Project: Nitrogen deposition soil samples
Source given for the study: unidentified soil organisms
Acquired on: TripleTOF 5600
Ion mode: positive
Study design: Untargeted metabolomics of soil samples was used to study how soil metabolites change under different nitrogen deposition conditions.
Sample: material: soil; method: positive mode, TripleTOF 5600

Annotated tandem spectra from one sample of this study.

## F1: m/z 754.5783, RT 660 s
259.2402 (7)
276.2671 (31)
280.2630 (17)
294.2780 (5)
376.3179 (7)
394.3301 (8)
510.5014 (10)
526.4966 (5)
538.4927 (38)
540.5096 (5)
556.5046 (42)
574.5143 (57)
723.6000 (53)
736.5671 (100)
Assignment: [M+H]+ of HexCer 37:3;O3, C43H79NO9. (p = 0.94).
Assigned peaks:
  736.5671 C43H78NO8+ (H2O lost)
  574.5143 C37H68NO3+ (C6H12O6 lost)
  526.4966 C36H64NO+
  510.5014 C36H64N+
  394.3301 C24H44NO3+
  294.2780 C19H36NO+
  280.2630 C18H34NO+
  276.2671 C19H34N+
  259.2402 C19H31+

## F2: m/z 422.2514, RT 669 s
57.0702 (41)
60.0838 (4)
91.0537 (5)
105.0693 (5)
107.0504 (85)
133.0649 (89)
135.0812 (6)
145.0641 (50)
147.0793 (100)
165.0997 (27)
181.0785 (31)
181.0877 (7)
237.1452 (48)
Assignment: Composition C23H36NO6+; not identified further. (p = 0.98).
Assigned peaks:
  181.0877 C10H13O3+
  147.0793 C10H11O+
  145.0641 C10H9O+
  135.0812 C9H11O+
  133.0649 C9H9O+
  107.0504 C7H7O+
  105.0693 C8H9+
  91.0537 C7H7+
  57.0702 C4H9+

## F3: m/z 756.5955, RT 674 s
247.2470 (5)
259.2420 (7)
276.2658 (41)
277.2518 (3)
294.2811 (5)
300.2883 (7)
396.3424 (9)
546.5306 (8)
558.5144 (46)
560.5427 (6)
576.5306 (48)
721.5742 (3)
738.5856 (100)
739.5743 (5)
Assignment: Likely formula C43H81NO9 ([M+H]+, ion C43H82NO9+). Likely class: Sphingolipids. (p = 0.98).
Assigned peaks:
  739.5743 C43H79O9+ (NH3 lost)
  738.5856 C43H80NO8+ (H2O lost)
  576.5306 C37H70NO3+ (C6H12O6 lost)
  560.5427 C37H70NO2+ (C6H12O7 lost)
  300.2883 C18H38NO2+
  294.2811 C19H36NO+
  259.2420 C19H31+

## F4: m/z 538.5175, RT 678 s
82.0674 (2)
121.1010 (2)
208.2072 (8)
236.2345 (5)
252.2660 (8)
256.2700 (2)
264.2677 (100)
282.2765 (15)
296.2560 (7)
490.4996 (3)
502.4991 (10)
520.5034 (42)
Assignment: Cer 18:1;O2/16:0, C34H67NO3, [M+H]+; ceramide by its class-specific fragments.
Assigned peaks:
  502.4991 C34H64NO+ (2 H2O lost)
  296.2560 C18H34NO2+
  264.2677 C18H34N+
  208.2072 C14H26N+

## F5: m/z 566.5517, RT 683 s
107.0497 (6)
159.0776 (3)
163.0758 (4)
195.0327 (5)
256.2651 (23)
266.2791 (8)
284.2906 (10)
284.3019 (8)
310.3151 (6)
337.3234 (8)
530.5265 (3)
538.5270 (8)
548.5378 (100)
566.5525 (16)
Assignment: Composition C36H72NO3+; not identified further. Likely class: Sphingolipids. (p = 1.00).
Assigned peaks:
  566.5525 precursor
  548.5378 C36H70NO2+ (H2O lost)
  256.2651 C16H34NO+
  107.0497 C7H7O+

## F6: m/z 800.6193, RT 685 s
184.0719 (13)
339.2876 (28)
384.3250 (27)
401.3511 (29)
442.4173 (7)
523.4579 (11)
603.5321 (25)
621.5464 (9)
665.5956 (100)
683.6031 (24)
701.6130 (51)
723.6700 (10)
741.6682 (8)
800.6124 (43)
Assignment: Formula only (level 4): ion C45H86NO10+; adduct uncertain.
Assigned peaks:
  621.5464 C39H73O5+ (C6H13NO5 lost)
  603.5321 C39H71O4+ (C6H15NO6 lost)
  384.3250 C26H42NO+
  339.2876 C21H39O3+

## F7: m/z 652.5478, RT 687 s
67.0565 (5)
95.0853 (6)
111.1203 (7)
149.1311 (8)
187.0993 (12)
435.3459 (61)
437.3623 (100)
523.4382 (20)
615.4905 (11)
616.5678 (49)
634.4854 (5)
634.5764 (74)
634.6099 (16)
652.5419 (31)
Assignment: Lipid: TG 36:2 (C39H70O6, [M+NH4]+).
Assigned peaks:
  523.4382 C32H59O5+ (C7H15NO lost)
  437.3623 C27H49O4+
  435.3459 C27H47O4+
  149.1311 C11H17+
  95.0853 C7H11+

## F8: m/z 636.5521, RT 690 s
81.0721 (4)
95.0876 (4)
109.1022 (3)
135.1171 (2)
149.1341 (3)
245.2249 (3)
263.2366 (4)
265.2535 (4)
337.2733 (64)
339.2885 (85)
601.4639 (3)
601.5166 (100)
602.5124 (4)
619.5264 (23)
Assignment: [M+NH4]+ of DG 18:1_18:2, C39H70O5 (rule-based lipid annotation).
Assigned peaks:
  619.5264 C39H71O5+ (NH3 lost)
  602.5124 C38H68NO4+ (CH6O lost)
  601.5166 C39H69O4+ (H2O + NH3 lost)
  339.2885 C21H39O3+
  337.2733 C21H37O3+
  263.2366 C18H31O+

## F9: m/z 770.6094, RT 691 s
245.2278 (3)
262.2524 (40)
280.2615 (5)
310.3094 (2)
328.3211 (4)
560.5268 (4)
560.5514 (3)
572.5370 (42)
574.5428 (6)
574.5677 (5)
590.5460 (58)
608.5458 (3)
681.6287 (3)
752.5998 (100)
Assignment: Likely formula C44H83NO9 ([M+H]+, ion C44H84NO9+). Likely class: Sphingolipids. (p = 0.96).
Assigned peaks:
  752.5998 C44H82NO8+ (H2O lost)
  590.5460 C38H72NO3+ (C6H12O6 lost)
  572.5370 C38H70NO2+ (C6H14O7 lost)
  560.5268 C33H70NO5+
  328.3211 C20H42NO2+
  280.2615 C18H34NO+
  262.2524 C18H32N+

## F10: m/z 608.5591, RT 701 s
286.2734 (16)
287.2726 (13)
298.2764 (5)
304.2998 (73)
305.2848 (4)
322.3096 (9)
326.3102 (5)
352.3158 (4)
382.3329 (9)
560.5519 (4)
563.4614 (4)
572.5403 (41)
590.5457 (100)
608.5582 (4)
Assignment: Composition C38H74NO4+; not identified further. (p = 1.00).
Assigned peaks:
  608.5582 precursor
  590.5457 C38H72NO3+ (H2O lost)
  572.5403 C38H70NO2+ (2 H2O lost)
  382.3329 C23H44NO3+
  322.3096 C21H40NO+
  305.2848 C21H37O+
  304.2998 C21H38N+
  298.2764 C18H36NO2+
  287.2726 C21H35+
  286.2734 C17H36NO2+

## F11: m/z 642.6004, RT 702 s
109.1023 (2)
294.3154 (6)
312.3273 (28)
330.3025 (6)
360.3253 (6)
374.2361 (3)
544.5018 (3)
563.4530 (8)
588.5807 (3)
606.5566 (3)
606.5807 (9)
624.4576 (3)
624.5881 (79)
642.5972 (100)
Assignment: [M+H]+ of Cer 39:0;O4, C39H79NO5. (p = 0.96).
Assigned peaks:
  642.5972 precursor
  624.5881 C39H78NO4+ (H2O lost)
  606.5807 C39H76NO3+ (2 H2O lost)
  330.3025 C19H40NO3+
  312.3273 C20H42NO+
  294.3154 C20H40N+

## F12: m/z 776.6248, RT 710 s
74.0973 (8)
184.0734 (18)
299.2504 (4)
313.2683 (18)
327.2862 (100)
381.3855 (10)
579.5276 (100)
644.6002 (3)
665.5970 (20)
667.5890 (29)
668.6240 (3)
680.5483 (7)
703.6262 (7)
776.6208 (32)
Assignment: The ion is best explained as C43H86NO10+.
Assigned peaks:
  776.6208 precursor
  680.5483 C40H74NO7+ (C3H12O3 lost)
  667.5890 C41H79O6+ (C2H7NO4 lost)
  74.0973 C4H12N+

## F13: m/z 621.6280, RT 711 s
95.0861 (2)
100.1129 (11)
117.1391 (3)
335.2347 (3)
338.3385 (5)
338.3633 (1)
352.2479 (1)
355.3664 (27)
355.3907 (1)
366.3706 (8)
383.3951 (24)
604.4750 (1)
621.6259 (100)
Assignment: Likely formula C40H80N2O2 ([M+H]+, ion C40H81N2O2+). Likely class: Fatty Acyls. (p = 0.99).
Candidates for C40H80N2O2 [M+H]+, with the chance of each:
  CCCCCCCCCCCCCCCCCC(=O)NCCCCCCNC(=O)CCCCCCCCCCCCCCC (in silico), p=0.19
  N-[(5R)-5-(hexadecanoylamino)hexyl]octadecanamide, CCCCCCCCCCCCCCCCCC(=O)NCCCCC(C)NC(=O)CCCCCCCCCCCCCCC, p=0.07
  N-[(2R)-6-(hexadecanoylamino)hexan-2-yl]octadecanamide, CCCCCCCCCCCCCCCCCC(=O)NC(C)CCCCNC(=O)CCCCCCCCCCCCCCC, p=0.04
  none of these, p=0.70
Assigned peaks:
  621.6259 precursor
  366.3706 C24H48NO+
  355.3664 C22H47N2O+
  117.1391 C6H17N2+
  100.1129 C6H14N+
  95.0861 C7H11+

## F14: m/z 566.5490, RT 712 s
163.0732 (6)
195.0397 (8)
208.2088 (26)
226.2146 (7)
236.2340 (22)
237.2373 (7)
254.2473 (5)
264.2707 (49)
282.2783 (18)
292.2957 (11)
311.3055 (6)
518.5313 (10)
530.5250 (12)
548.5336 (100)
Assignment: Cer 18:1;O2/18:0, C36H71NO3, [M+H]+; ceramide by its class-specific fragments.
Assigned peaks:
  530.5250 C36H68NO+ (2 H2O lost)
  518.5313 C35H68NO+ (CH4O2 lost)
  282.2783 C18H36NO+
  264.2707 C18H34N+
  254.2473 C16H32NO+
  226.2146 C14H28NO+

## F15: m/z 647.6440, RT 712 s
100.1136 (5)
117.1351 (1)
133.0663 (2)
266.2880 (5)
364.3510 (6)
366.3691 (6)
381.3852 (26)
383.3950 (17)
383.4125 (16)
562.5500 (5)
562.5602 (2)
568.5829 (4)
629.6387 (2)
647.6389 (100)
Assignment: Likely formula C42H82N2O2 ([M+H]+, ion C42H83N2O2+). Likely class: Fatty Acyls. (p = 0.91).
Candidates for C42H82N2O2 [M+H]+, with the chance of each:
  CCCCCCCCC=CCCCCCCCC(=O)NCCCCC(C)NC(=O)CCCCCCCCCCCCCCCCC, p=0.20
  CCCCCCCCC=CCCCCCCCC(=O)NCCCCCCNC(=O)CCCCCCCCCCCCCCCCC (in silico), p=0.13
  none of these, p=0.67
Assigned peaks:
  647.6389 precursor
  629.6387 C42H81N2O+ (H2O lost)
  568.5829 C40H74N+ (C2H9NO2 lost)
  562.5602 C37H72NO2+ (C5H11N lost)
  381.3852 C24H49N2O+
  133.0663 C9H9O+
  100.1136 C6H14N+

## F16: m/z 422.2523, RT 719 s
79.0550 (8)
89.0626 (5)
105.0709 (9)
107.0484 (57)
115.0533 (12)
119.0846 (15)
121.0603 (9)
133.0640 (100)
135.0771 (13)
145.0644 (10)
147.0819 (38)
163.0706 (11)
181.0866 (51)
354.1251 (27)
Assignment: Likely formula C23H32O6 ([M+NH4]+, ion C23H36NO6+). (p = 0.95).
Assigned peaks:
  181.0866 C10H13O3+
  147.0819 C10H11O+
  145.0644 C10H9O+
  133.0640 C9H9O+
  119.0846 C9H11+
  115.0533 C9H7+
  107.0484 C7H7O+
  105.0709 C8H9+
  79.0550 C6H7+

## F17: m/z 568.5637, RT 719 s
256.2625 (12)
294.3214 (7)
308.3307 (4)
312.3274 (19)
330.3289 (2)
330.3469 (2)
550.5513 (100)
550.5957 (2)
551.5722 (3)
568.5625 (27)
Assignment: Likely formula C36H73NO3 ([M+H]+, ion C36H74NO3+). Likely class: Sphingolipids. (p = 0.98).
Assigned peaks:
  568.5625 precursor
  550.5513 C36H72NO2+ (H2O lost)
  312.3274 C20H42NO+
  308.3307 C21H42N+
  256.2625 C16H34NO+

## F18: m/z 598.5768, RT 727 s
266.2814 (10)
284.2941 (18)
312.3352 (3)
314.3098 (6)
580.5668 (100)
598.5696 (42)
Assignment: Likely formula C37H75NO4 ([M+H]+, ion C37H76NO4+). Likely class: Sphingolipids. (p = 0.99).
Assigned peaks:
  580.5668 C37H74NO3+ (H2O lost)
  284.2941 C18H38NO+

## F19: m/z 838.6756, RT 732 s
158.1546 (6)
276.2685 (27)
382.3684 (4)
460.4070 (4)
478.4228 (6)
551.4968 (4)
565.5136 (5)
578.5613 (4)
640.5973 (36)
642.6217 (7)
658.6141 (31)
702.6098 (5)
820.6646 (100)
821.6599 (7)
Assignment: Likely formula C49H91NO9 ([M+H]+, ion C49H92NO9+). (p = 0.93).
Assigned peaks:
  820.6646 C49H90NO8+ (H2O lost)
  702.6098 C44H80NO5+ (C5H12O4 lost)
  658.6141 C43H80NO3+ (C6H12O6 lost)
  642.6217 C43H80NO2+ (C6H12O7 lost)
  640.5973 C43H78NO2+ (C6H14O7 lost)
  478.4228 C30H56NO3+
  382.3684 C24H48NO2+
  276.2685 C19H34N+
  158.1546 C9H20NO+

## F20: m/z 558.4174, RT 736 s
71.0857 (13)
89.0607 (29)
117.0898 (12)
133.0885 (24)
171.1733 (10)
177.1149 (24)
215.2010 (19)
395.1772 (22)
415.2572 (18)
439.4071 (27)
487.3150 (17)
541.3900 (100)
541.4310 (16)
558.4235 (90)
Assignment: Composition C27H60NO10+; not identified further. (p = 0.99).
Assigned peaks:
  558.4235 precursor
  541.3900 C27H57O10+ (NH3 lost)
  415.2572 C18H39O10+ (C9H21N lost)
  215.2010 C13H27O2+
  171.1733 C11H23O+
  117.0898 C6H13O2+
  89.0607 C4H9O2+
  71.0857 C5H11+

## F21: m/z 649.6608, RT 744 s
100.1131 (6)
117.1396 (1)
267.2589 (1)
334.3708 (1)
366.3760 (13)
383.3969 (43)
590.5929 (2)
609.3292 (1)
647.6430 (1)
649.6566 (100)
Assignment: Likely formula C42H84N2O2 ([M+H]+, ion C42H85N2O2+). (p = 0.98).
Candidates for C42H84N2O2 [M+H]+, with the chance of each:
  N-[6-(octadecanoylamino)hexyl]octadecanamide, CCCCCCCCCCCCCCCCCC(=O)NCCCCCCNC(=O)CCCCCCCCCCCCCCCCC, p=0.57
  none of these, p=0.43
Assigned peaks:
  649.6566 precursor
  383.3969 C24H51N2O+
  366.3760 C24H48NO+
  100.1131 C6H14N+

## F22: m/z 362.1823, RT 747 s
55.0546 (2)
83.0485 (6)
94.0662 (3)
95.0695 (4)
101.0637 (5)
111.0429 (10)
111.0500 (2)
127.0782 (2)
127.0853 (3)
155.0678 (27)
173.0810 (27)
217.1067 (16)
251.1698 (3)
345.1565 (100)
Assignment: Likely formula C16H24O8 ([M+NH4]+, ion C16H28NO8+). (p = 0.98).
Candidates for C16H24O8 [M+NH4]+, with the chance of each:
  1,4,11,14-tetraoxacycloicosane-5,10,15,20-tetrone, O=C1CCCCC(=O)OCCOC(=O)CCCCC(=O)OCCO1, p=0.33
  1,6,11,16-tetraoxacycloicosane-2,5,12,15-tetrone, O=C1CCC(=O)OCCCCOC(=O)CCC(=O)OCCCCO1, p=0.03
  none of these, p=0.64
Assigned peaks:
  345.1565 C16H25O8+ (NH3 lost)
  217.1067 C10H17O5+ (C6H11NO3 lost)
  173.0810 C8H13O4+ (C8H15NO4 lost)
  111.0429 C6H7O2+
  83.0485 C5H7O+

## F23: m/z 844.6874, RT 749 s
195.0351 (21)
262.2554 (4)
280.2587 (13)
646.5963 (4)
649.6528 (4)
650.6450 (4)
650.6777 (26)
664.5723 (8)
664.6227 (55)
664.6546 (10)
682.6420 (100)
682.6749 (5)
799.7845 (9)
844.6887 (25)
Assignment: Likely formula C48H93NO10 ([M+H]+, ion C48H94NO10+). (p = 0.95).
Assigned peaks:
  844.6887 precursor
  682.6749 C43H88NO4+ (C5H6O6 lost)
  664.6546 C43H86NO3+ (C5H8O7 lost)
  664.6227 C42H82NO4+ (C6H12O6 lost)
  664.5723 C37H78NO8+ (C11H16O2 lost)
  650.6777 C43H88NO2+ (C5H6O8 lost)

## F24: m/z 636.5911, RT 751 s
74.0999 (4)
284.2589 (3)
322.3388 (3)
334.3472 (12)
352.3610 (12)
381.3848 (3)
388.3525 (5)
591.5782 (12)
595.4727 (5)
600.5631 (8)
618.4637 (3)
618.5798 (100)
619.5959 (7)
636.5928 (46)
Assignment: Likely formula C40H77NO4 ([M+H]+, ion C40H78NO4+). (p = 0.93).
Assigned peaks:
  636.5928 precursor
  618.5798 C40H76NO3+ (H2O lost)
  334.3472 C23H44N+

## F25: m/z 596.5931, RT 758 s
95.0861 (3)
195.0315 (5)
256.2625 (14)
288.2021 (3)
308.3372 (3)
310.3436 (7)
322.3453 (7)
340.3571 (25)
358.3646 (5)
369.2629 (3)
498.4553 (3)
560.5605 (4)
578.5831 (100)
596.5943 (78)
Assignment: Level 3: C38H77NO3 | [M+H]+ | Cer 38:0;O2 or isomer.
Assigned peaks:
  596.5943 precursor
  578.5831 C38H76NO2+ (H2O lost)
  340.3571 C22H46NO+
  322.3453 C22H44N+
  256.2625 C16H34NO+
  95.0861 C7H11+

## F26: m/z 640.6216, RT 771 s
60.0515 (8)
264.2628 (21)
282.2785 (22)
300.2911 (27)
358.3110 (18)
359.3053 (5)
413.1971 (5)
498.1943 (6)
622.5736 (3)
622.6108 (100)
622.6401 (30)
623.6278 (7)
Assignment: Likely formula C40H81NO4 ([M+H]+, ion C40H82NO4+). (p = 0.95).
Assigned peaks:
  622.6108 C40H80NO3+ (H2O lost)
  300.2911 C18H38NO2+
  282.2785 C18H36NO+

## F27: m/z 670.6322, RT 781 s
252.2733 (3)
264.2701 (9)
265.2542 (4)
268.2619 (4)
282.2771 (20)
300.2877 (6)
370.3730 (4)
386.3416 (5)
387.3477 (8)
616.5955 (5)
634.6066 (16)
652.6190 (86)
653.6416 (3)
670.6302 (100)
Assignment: Likely formula C41H83NO5 ([M+H]+, ion C41H84NO5+). (p = 0.96).
Assigned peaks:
  670.6302 precursor
  652.6190 C41H82NO4+ (H2O lost)
  387.3477 C23H47O4+
  300.2877 C18H38NO2+
  282.2771 C18H36NO+
  268.2619 C17H34NO+
  265.2542 C18H33O+
  264.2701 C18H34N+

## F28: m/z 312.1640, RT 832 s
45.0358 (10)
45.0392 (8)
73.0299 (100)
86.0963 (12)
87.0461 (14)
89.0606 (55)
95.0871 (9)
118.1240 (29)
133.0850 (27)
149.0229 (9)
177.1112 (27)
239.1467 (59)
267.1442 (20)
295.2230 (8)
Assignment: Composition C12H26NO8+; not identified further. (p = 0.97).
Assigned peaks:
  267.1442 C11H23O7+ (CH3NO lost)
  177.1112 C8H17O4+ (C4H9NO4 lost)
  149.0229 C8H5O3+ (C4H21NO5 lost)
  133.0850 C6H13O3+ (C6H13NO5 lost)
  89.0606 C4H9O2+
  73.0299 C3H5O2+
